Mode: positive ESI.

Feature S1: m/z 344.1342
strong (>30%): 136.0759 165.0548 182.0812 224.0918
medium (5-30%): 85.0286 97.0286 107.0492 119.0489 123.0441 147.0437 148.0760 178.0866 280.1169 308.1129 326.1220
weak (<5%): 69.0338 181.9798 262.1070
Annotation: Ion formula C15H22NO8+; adduct and structure open. Likely class: Carboxylic acids and derivatives. Observed at 0.4 min.
Peaks:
85.0286 C4H5O2+
97.0286 C5H5O2+
107.0492 C7H7O+
119.0489 C8H7O+
123.0441 C7H7O2+
136.0759 C8H10NO+
147.0437 C9H7O2+
148.0760 C9H10NO+
165.0548 C9H9O3+
178.0866 C10H12NO2+
182.0812 C9H12NO3+
224.0918 C11H14NO4+
280.1169 C14H18NO5+ (loss of CH2O2 + H2O)
308.1129 C15H18NO6+ (loss of 2 H2O)

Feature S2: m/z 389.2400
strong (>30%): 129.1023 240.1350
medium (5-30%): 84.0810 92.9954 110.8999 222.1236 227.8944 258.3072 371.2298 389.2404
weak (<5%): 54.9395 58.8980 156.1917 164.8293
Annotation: C17H33N4O6+; most likely C17H32N4O6 as [M+H]+. No structure assigned. Likely class: Polypeptides. Observed at 1.4 min.
Possible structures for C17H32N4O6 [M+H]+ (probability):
Glu-Lys-Leu, CC(C)CC(NC(=O)C(CCCCN)NC(=O)C(N)CCC(=O)O)C(=O)O 14%
Glu-Lys-Ile, CCC(C)C(NC(=O)C(CCCCN)NC(=O)C(N)CCC(=O)O)C(=O)O 5%
other 81%
Peaks:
84.0810 C5H10N+
129.1023 C6H13N2O+
240.1350 C11H18N3O3+
371.2298 C17H31N4O5+ (loss of H2O)
389.2404 C17H33N4O6+ (precursor)

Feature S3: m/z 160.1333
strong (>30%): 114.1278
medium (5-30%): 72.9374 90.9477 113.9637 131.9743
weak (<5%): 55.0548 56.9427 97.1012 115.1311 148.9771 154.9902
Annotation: Ion formula C8H18NO2+; adduct and structure open. Observed at 2.0 min.
Peaks:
114.1278 C7H16N+ (loss of CH2O2)

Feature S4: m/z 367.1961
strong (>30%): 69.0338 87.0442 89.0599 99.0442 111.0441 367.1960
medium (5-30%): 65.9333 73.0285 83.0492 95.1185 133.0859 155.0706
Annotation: C16H31O9+; most likely C16H30O9 as [M+H]+. No structure assigned. Observed at 2.2 min.
Possible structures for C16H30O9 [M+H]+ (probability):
OCCOCCOCCOC=COC=COCCOCCOCCO 40%
OCCOCCOCCOC1COC2C(OCCOCCO)COC12 (in silico) 6%
other 54%
Peaks:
69.0338 C4H5O+
73.0285 C3H5O2+
83.0492 C5H7O+
87.0442 C4H7O2+
89.0599 C4H9O2+
99.0442 C5H7O2+
111.0441 C6H7O2+
133.0859 C6H13O3+
155.0706 C8H11O3+
367.1960 C16H31O9+ (precursor)

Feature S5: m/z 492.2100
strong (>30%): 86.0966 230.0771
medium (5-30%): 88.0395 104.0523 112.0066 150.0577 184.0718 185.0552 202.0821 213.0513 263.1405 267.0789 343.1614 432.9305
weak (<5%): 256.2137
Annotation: C19H34N5O8S+; most likely C19H33N5O8S as [M+H]+. No structure assigned. Likely class: Polypeptides. Observed at 2.3 min.
Possible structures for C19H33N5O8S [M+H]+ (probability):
CSCCC(NC(=O)C(CC(C)C)NC(=O)C(CC(=O)O)NC(=O)C(N)CC(N)=O)C(=O)O (in silico) 13%
CCC(C)C(NC(=O)C(CC(=O)O)NC(=O)C(N)CC(N)=O)C(=O)NC(CCSC)C(=O)O (in silico) 7%
other 80%
Peaks:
86.0966 C5H12N+
88.0395 C3H6NO2+
104.0523 C4H10NS+
112.0066 CH6NO3S+
150.0577 C5H12NO2S+
184.0718 C7H10N3O3+
185.0552 C7H9N2O4+
202.0821 C7H12N3O4+
213.0513 C8H9N2O5+
230.0771 C8H12N3O5+
256.2137 C12H26N5O+
343.1614 C14H23N4O6+

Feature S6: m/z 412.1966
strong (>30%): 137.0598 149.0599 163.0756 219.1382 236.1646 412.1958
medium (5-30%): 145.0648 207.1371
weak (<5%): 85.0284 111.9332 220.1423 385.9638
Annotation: C20H30NO8+; most likely C20H29NO8 as [M+H]+. No structure assigned. Observed at 2.3 min.
Peaks:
85.0284 C4H5O2+
137.0598 C8H9O2+
145.0648 C10H9O+
149.0599 C9H9O2+
163.0756 C10H11O2+
207.1371 C13H19O2+
219.1382 C14H19O2+
236.1646 C14H22NO2+
412.1958 C20H30NO8+ (precursor)

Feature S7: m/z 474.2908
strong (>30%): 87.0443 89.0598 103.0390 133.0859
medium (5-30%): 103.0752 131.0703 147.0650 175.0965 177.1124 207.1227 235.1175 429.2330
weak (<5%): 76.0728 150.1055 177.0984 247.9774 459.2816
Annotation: C20H44NO11+; most likely C20H40O11 as [M+NH4]+. No structure assigned. Observed at 2.7 min.
Possible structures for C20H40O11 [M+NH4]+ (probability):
CCOC(=O)COCCOCCOCCOCCOCCOCCOCCOCCO (in silico) 19%
other 81%
Peaks:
87.0443 C4H7O2+
89.0598 C4H9O2+
103.0390 C4H7O3+
103.0752 C5H11O2+
131.0703 C6H11O3+
133.0859 C6H13O3+
147.0650 C6H11O4+
175.0965 C8H15O4+
177.1124 C8H17O4+
207.1227 C9H19O5+
235.1175 C10H19O6+
429.2330 C18H37O11+ (loss of C2H7N)

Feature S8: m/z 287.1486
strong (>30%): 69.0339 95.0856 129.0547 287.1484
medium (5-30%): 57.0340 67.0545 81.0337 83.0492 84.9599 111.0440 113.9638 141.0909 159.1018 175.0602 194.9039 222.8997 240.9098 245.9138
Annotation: C14H23O6+ fits the precursor and fragments; [M+H]+ of C14H22O6. Structure not assigned. Observed at 2.7 min.
Peaks:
57.0340 C3H5O+
67.0545 C5H7+
69.0339 C4H5O+
81.0337 C5H5O+
83.0492 C5H7O+
95.0856 C7H11+
111.0440 C6H7O2+
129.0547 C6H9O3+
141.0909 C8H13O2+
159.1018 C8H15O3+
175.0602 C7H11O5+
287.1484 C14H23O6+ (precursor)

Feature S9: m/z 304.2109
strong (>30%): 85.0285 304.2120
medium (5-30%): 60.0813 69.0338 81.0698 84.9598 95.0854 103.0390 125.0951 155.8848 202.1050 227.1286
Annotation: Level 3: CAR 8:0;O | C15H29NO5 | [M+H]+. Observed at 2.9 min.
Peaks:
60.0813 C3H10N+
69.0338 C4H5O+
81.0698 C6H9+
85.0285 C4H5O2+
95.0854 C7H11+
103.0390 C4H7O3+
227.1286 C12H19O4+ (loss of C3H11NO)
304.2120 C15H30NO5+ (precursor)

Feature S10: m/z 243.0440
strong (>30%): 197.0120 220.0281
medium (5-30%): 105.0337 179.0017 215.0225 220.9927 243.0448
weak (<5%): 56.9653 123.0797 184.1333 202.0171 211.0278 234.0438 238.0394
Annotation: Unknown. Observed at 3.0 min.

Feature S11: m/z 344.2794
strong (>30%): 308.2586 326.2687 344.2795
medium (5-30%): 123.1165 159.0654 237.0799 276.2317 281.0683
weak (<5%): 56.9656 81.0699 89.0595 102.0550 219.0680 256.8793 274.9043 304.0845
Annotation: Ion formula C19H38NO4+; adduct and structure open. Observed at 4.0 min.
Peaks:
81.0699 C6H9+
102.0550 C4H8NO2+
123.1165 C9H15+
159.0654 C7H11O4+
276.2317 C18H30NO+ (loss of CH8O3)
308.2586 C19H34NO2+ (loss of 2 H2O)
326.2687 C19H36NO3+ (loss of H2O)
344.2795 C19H38NO4+ (precursor)

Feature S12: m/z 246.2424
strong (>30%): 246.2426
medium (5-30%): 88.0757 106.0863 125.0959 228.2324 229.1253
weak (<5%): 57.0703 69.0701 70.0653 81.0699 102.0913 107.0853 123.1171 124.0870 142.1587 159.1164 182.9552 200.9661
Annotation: Ion formula C14H32NO2+; adduct and structure open. Observed at 4.3 min.
Peaks:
57.0703 C4H9+
69.0701 C5H9+
81.0699 C6H9+
107.0853 C8H11+
123.1171 C9H15+
125.0959 C8H13O+
228.2324 C14H30NO+ (loss of H2O)
246.2426 C14H32NO2+ (precursor)

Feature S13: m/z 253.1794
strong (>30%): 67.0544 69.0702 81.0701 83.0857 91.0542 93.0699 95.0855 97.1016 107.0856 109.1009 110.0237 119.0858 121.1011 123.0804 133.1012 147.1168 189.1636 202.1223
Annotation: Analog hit: FA 18:3;O | [M+H]+ | delta -42.0470 | -C3H6. 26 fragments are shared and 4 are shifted. Ion C15H25O3+, neutral C15H24O3. The link is tentative. Observed at 4.4 min.
Peaks:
67.0544 C5H7+
69.0702 C5H9+
81.0701 C6H9+
83.0857 C6H11+
91.0542 C7H7+
93.0699 C7H9+
95.0855 C7H11+
97.1016 C7H13+
107.0856 C8H11+
109.1009 C8H13+
119.0858 C9H11+
121.1011 C9H13+
123.0804 C8H11O+
133.1012 C10H13+
147.1168 C11H15+

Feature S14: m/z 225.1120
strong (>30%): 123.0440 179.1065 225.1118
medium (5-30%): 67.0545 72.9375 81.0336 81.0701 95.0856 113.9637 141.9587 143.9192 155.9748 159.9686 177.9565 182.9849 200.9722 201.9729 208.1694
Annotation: C12H17O4+; most likely C12H16O4 as [M+H]+. No structure assigned. Observed at 4.5 min.
Possible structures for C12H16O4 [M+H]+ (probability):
Olivetolcarboxylic acid, CCCCCc1cc(O)cc(O)c1C(=O)O 12%
2-hydroxy-5-butoxyphenylacetic acid, CCCCOc1ccc(O)c(CC(=O)O)c1 9%
other 79%
Peaks:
67.0545 C5H7+
81.0336 C5H5O+
81.0701 C6H9+
95.0856 C7H11+
123.0440 C7H7O2+
179.1065 C11H15O2+ (loss of CH2O2)
225.1118 C12H17O4+ (precursor)

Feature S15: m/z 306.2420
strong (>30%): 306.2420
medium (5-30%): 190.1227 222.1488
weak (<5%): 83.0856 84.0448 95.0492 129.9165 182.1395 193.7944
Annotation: Ion formula C19H32NO2+; adduct and structure open. Observed at 4.5 min.
Peaks:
83.0856 C6H11+
84.0448 C4H6NO+
95.0492 C6H7O+
190.1227 C12H16NO+
222.1488 C13H20NO2+ (loss of C6H12)
306.2420 C19H32NO2+ (precursor)

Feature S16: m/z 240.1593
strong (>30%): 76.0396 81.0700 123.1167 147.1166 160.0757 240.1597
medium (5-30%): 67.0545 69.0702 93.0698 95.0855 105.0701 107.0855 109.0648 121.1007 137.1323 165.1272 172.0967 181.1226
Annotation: C13H22NO3+; most likely C13H21NO3 as [M+H]+. No structure assigned. Likely class: Carboxylic acids and derivatives. Observed at 4.6 min.
Possible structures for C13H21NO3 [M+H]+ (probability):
CC(C)=CCCC(C)=CCC(=O)NCC(=O)O (in silico) 10%
C=C(C)C(CC=C(C)C)CC(=O)NCC(=O)O (in silico) 4%
other 86%
Peaks:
67.0545 C5H7+
69.0702 C5H9+
76.0396 C2H6NO2+
81.0700 C6H9+
93.0698 C7H9+
95.0855 C7H11+
105.0701 C8H9+
107.0855 C8H11+
109.0648 C7H9O+
121.1007 C9H13+
123.1167 C9H15+
137.1323 C10H17+
147.1166 C11H15+ (loss of C2H7NO3)
160.0757 C10H10NO+ (loss of C3H12O2)
165.1272 C11H17O+ (loss of C2H5NO2)
172.0967 C8H14NO3+ (loss of C5H8)
181.1226 C11H17O2+ (loss of C2H5NO)
240.1597 C13H22NO3+ (precursor)

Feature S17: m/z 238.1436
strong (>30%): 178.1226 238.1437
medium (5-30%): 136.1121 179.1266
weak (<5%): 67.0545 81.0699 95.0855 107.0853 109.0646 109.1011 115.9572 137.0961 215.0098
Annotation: C13H20NO3+; most likely C13H19NO3 as [M+H]+. No structure assigned. Observed at 4.6 min.
Peaks:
136.1121 C9H14N+
178.1226 C11H16NO+ (loss of C2H4O2)
238.1437 C13H20NO3+ (precursor)

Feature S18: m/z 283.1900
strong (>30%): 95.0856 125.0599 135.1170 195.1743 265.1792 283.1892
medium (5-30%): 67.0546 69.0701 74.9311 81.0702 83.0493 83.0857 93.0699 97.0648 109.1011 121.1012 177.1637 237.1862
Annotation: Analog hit: 5-(6-Methyl-6-hydroxyheptyl)furan-2(5H)-one | CC(C)(O)CCCCCC1C=CC(=O)O1 | [M+H-H2O]+ | delta +88.0524 | +C4H8O2. 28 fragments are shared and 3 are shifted. Ion formula C16H27O4+. The formula is firmer than the structure. Observed at 4.8 min.
Peaks:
67.0546 C5H7+
69.0701 C5H9+
81.0702 C6H9+
83.0493 C5H7O+
83.0857 C6H11+
93.0699 C7H9+
95.0856 C7H11+
97.0648 C6H9O+
109.1011 C8H13+
121.1012 C9H13+
125.0599 C7H9O2+
135.1170 C10H15+
265.1792 C16H25O3+ (loss of H2O)
283.1892 C16H27O4+ (precursor)

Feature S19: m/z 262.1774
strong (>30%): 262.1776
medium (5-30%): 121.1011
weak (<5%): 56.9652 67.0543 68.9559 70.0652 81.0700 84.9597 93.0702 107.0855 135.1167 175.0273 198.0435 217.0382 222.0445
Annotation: Ion formula C14H25NNaO2+; adduct and structure open. This ion alone may not settle the call. Observed at 4.8 min.
Peaks:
67.0543 C5H7+
70.0652 C4H8N+
81.0700 C6H9+
93.0702 C7H9+
107.0855 C8H11+
121.1011 C9H13+
135.1167 C10H15+
262.1776 C14H25NNaO2+ (precursor)

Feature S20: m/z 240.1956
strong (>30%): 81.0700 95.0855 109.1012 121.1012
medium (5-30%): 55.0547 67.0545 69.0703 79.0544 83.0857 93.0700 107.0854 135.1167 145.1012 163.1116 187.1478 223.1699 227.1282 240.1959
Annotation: Ion formula C14H26NO2+; adduct and structure open. Observed at 4.8 min.
Peaks:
55.0547 C4H7+
67.0545 C5H7+
69.0703 C5H9+
79.0544 C6H7+
81.0700 C6H9+
83.0857 C6H11+
93.0700 C7H9+
95.0855 C7H11+
107.0854 C8H11+
109.1012 C8H13+
121.1012 C9H13+
135.1167 C10H15+
145.1012 C11H13+ (loss of C3H13NO2)
163.1116 C11H15O+ (loss of C3H11NO)
187.1478 C14H19+ (loss of 2 H2O + NH3)
223.1699 C14H23O2+ (loss of NH3)
240.1959 C14H26NO2+ (precursor)

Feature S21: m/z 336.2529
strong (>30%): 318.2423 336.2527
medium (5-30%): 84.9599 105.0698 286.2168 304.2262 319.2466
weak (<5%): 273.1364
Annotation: C20H34NO3+; most likely C20H33NO3 as [M+H]+. No structure assigned. Observed at 4.9 min.
Peaks:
105.0698 C8H9+
286.2168 C19H28NO+ (loss of CH6O2)
304.2262 C19H30NO2+ (loss of CH4O)
318.2423 C20H32NO2+ (loss of H2O)
336.2527 C20H34NO3+ (precursor)

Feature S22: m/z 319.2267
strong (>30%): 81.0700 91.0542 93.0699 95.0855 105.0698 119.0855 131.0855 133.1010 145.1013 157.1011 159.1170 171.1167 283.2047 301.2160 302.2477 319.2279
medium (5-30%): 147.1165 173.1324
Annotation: Ion formula C20H31O3+; adduct and structure open. Observed at 4.9 min.
Peaks:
81.0700 C6H9+
91.0542 C7H7+
93.0699 C7H9+
95.0855 C7H11+
105.0698 C8H9+
119.0855 C9H11+
131.0855 C10H11+
133.1010 C10H13+
145.1013 C11H13+
147.1165 C11H15+
157.1011 C12H13+
159.1170 C12H15+
171.1167 C13H15+
173.1324 C13H17+
283.2047 C20H27O+ (loss of 2 H2O)
301.2160 C20H29O2+ (loss of H2O)
319.2279 C20H31O3+ (precursor)

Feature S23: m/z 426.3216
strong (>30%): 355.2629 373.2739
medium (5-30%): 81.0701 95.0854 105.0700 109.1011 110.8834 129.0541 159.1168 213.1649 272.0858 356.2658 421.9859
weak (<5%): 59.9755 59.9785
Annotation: [M+NH4]+ of C24H40O5: cholic acid, CC(CCC(=O)O)C1CCC2C3C(O)CC4CC(O)CCC4(C)C3CC(O)C12C, or an isomer much like it. Likely class: Steroids and steroid derivatives. Observed at 5.0 min.
Possible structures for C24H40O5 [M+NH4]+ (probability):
cholic acid, CC(CCC(=O)O)C1CCC2C3C(O)CC4CC(O)CCC4(C)C3CC(O)C12C 23%
CC(CCC(=O)O)C1C(O)CC2C3C(O)CC4CCCCC4(C)C3CC(O)C21C 6%
avicholic acid, CC(CCC(=O)O)C1C(O)CC2C3C(O)CC4CC(O)CCC4(C)C3CCC21C 5%
1,3,12-Trihydroxycholan-24-oic acid, CC(CCC(=O)O)C1CCC2C3CCC4CC(O)CC(O)C4(C)C3CC(O)C12C 4%
3alpha,12alpha,15alpha-Trihydroxy-5beta-cholan-24-oic Acid, CC(CCC(=O)O)C1CC(O)C2C3CCC4CC(O)CCC4(C)C3CC(O)C12C 3%
other 59%
Peaks:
81.0701 C6H9+
95.0854 C7H11+
105.0700 C8H9+
109.1011 C8H13+
129.0541 C6H9O3+
159.1168 C12H15+
355.2629 C24H35O2+ (loss of H9NO3)
373.2739 C24H37O3+ (loss of 2 H2O + NH3)

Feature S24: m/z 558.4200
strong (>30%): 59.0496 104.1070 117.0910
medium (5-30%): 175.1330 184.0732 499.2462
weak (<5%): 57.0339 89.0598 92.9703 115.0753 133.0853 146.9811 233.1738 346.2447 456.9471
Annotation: Ion formula C27H60NO10+; adduct and structure open. Likely class: Organooxygen compounds. Observed at 5.0 min.
Peaks:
57.0339 C3H5O+
59.0496 C3H7O+
117.0910 C6H13O2+
175.1330 C9H19O3+

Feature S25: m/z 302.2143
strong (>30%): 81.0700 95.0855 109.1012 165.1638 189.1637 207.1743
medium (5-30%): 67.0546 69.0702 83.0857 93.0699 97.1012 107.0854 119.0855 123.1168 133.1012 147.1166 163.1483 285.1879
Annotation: Best ion formula, uncertain: C16H32NO2S+. Observed at 5.2 min.
Peaks:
67.0546 C5H7+
69.0702 C5H9+
81.0700 C6H9+
83.0857 C6H11+
93.0699 C7H9+
95.0855 C7H11+
97.1012 C7H13+
107.0854 C8H11+
109.1012 C8H13+
119.0855 C9H11+
123.1168 C9H15+
133.1012 C10H13+
147.1166 C11H15+
163.1483 C12H19+
165.1638 C12H21+
189.1637 C14H21+
207.1743 C14H23O+ (loss of C2H9NOS)
285.1879 C16H29O2S+ (loss of NH3)

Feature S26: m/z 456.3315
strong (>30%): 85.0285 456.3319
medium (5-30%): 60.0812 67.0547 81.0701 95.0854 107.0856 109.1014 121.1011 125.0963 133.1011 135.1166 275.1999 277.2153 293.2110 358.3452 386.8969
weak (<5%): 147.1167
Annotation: Fragments are those of a acylcarnitine. Mass fits CAR 18:2;O2, C25H45NO6, as [M+H]+. Observed at 5.2 min.
Peaks:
60.0812 C3H10N+
67.0547 C5H7+
81.0701 C6H9+
85.0285 C4H5O2+
95.0854 C7H11+
107.0856 C8H11+
109.1014 C8H13+
121.1011 C9H13+
125.0963 C8H13O+
133.1011 C10H13+
135.1166 C10H15+
147.1167 C11H15+
277.2153 C18H29O2+
293.2110 C18H29O3+
456.3319 C25H46NO6+ (precursor)

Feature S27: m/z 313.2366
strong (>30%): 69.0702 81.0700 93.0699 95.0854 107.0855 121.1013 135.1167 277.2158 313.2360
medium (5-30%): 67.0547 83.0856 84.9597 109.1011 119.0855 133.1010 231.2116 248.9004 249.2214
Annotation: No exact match. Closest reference: FA 18:2;O3 ([M+H-H2O]+ 311.2217), shifted by +2.0157 (+H2). (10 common, 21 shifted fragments) Ion formula C18H33O4+. The link is tentative. Observed at 5.4 min.
Peaks:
67.0547 C5H7+
69.0702 C5H9+
81.0700 C6H9+
83.0856 C6H11+
93.0699 C7H9+
95.0854 C7H11+
107.0855 C8H11+
109.1011 C8H13+
119.0855 C9H11+
121.1013 C9H13+
133.1010 C10H13+
135.1167 C10H15+
231.2116 C17H27+ (loss of CH6O4)
277.2158 C18H29O2+ (loss of 2 H2O)
313.2360 C18H33O4+ (precursor)

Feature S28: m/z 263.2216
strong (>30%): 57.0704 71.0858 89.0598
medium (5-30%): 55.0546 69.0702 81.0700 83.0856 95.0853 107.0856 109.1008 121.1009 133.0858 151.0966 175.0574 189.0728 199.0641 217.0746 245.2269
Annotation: C14H31O4+; most likely C14H30O4 as [M+H]+. No structure assigned. Likely class: Organooxygen compounds. Observed at 5.5 min.
Peaks:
55.0546 C4H7+
57.0704 C4H9+
69.0702 C5H9+
71.0858 C5H11+
81.0700 C6H9+
83.0856 C6H11+
95.0853 C7H11+
107.0856 C8H11+
109.1008 C8H13+
121.1009 C9H13+
151.0966 C6H15O4+

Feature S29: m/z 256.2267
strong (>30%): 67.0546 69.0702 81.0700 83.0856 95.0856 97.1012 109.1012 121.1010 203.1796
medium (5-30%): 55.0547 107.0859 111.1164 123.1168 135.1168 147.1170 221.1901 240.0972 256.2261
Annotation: Ion formula C15H30NO2+; adduct and structure open. Observed at 5.5 min.
Peaks:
55.0547 C4H7+
67.0546 C5H7+
69.0702 C5H9+
81.0700 C6H9+
83.0856 C6H11+
95.0856 C7H11+
97.1012 C7H13+
107.0859 C8H11+
109.1012 C8H13+
111.1164 C8H15+
121.1010 C9H13+
123.1168 C9H15+
135.1168 C10H15+
203.1796 C15H23+ (loss of 2 H2O + NH3)
221.1901 C15H25O+ (loss of H2O + NH3)
256.2261 C15H30NO2+ (precursor)

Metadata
Sample origin: Mus musculus
MS platform: Q Exactive
Strain: C57BL/6N
Health: healthy
Material: serum
Method: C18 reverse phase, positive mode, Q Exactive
Treatment: control (no sleep deprivation)
Extract: methanol-water (4:1)
Study: ONR Primary - plasma
Keywords: sleep, GNPS, plasma, metabolomics
